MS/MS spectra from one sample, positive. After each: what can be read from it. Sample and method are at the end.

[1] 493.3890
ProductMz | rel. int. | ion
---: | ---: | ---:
149.1328 | 100 | C11H17+
109.1014 | 73 | C8H13+
107.0857 | 68 | C8H11+
189.1640 | 65 | C14H21+
123.1170 | 57 | C9H15+
121.1014 | 55 | C9H13+
177.1641 | 55 | C13H21+
207.1747 | 49 | C14H23O+
215.1799 | 47 | C16H23+
135.1170 | 41 | C10H15+
137.0963 | 41 | C9H13O+
147.1171 | 39 | C11H15+
119.0857 | 35 | C9H11+
493.3899 | 32 | C30H53O5+ (precursor)
133.1013 | 31 | C10H13+
163.1485 | 30 | C12H19+
161.1329 | 28 | C12H17+
111.0807 | 27 | C7H11O+
Which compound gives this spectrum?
Ion formula C30H53O5+; adduct and structure open. Confidence 0.95. Elutes at 7.6 min.

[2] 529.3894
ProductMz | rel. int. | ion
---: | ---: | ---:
287.2010 | 100 | C19H27O2+
305.2115 | 64 | C19H29O3+
147.1171 | 55 | C11H15+
529.3891 | 35 | C33H53O5+ (precursor)
133.0861 | 34 | 
173.1328 | 32 | C13H17+
175.1485 | 24 | C13H19+
121.1014 | 24 | C9H13+
165.0913 | 22 | C10H13O2+
109.1014 | 22 | C8H13+
165.1277 | 21 | C11H17O+
121.0650 | 21 | C8H9O+
291.2323 | 20 | C19H31O2+
107.0857 | 20 | C8H11+
113.0599 | 20 | C6H9O2+
161.1328 | 19 | C12H17+
137.0963 | 19 | C9H13O+
247.2060 | 19 | C17H27O+
Identity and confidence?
Best ion formula, uncertain: C33H53O5+. Confidence 0.87. Elutes at 7.7 min.

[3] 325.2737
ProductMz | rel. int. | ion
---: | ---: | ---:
325.2743 | 100 | C20H37O3+ (precursor)
109.1014 | 11 | C8H13+
123.0807 | 9 | 
121.1013 | 9 | C9H13+
123.1169 | 8 | C9H15+
135.1170 | 8 | C10H15+
307.2631 | 6 | C20H35O2+ (H2O lost)
107.0857 | 6 | C8H11+
196.0971 | 5 | 
151.1484 | 4 | C11H19+
149.1328 | 4 | C11H17+
139.1119 | 4 | C9H15O+
137.1327 | 3 | C10H17+
163.1481 | 3 | C12H19+
125.0962 | 3 | C8H13O+
168.1021 | 3 | 
113.0599 | 3 | C6H9O2+
169.0862 | 3 | C9H13O3+
Which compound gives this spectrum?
Ion formula C20H37O3+; adduct and structure open. Confidence 0.98. Elutes at 7.6 min.

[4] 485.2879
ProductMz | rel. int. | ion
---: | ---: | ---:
313.2741 | 100 | C19H37O3+
314.2774 | 14 | 
155.0106 | 10 | C3H8O5P+
449.2669 | 5 | C22H42O7P+ (2 H2O lost)
What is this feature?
LPG 16:0, C22H45O9P, [M+H]+ (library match). Belongs to lysophosphatidylglycerol. Elutes at 7.7 min.

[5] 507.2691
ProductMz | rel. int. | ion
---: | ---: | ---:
195.0032 | 100 | C3H9NaO6P+
507.2720 | 77 | C22H45NaO9P+ (precursor)
313.2742 | 47 | C19H37O3+
176.9927 | 37 | C3H7NaO5P+
415.2227 | 24 | C19H37NaO6P+ (C3H8O3 lost)
489.2595 | 16 | C22H43NaO8P+ (H2O lost)
269.0407 | 9 | C6H15NaO8P+
123.0805 | 7 | 
353.2675 | 6 | C19H38NaO4+
314.2778 | 6 | 
433.2333 | 6 | C19H39NaO7P+ (C3H6O2 lost)
113.0598 | 4 | C6H9O2+
111.0805 | 4 | 
416.2263 | 3 | 
What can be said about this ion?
[M+Na]+ of LPG 16:0, C22H45O9P. Confidence 0.91. Elutes at 7.7 min.

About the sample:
Sample origin: Streptomyces sp.
Acquired on: Q Exactive
Preparation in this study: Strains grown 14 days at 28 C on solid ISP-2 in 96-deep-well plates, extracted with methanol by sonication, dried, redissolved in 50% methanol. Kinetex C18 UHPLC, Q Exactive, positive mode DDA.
Medium: ISP-2 agar
Extract: methanol
Time: 14 days
Method: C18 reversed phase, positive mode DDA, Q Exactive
Material: culture extract
Data set: 100 actinobacteria strains in ISP-2 media
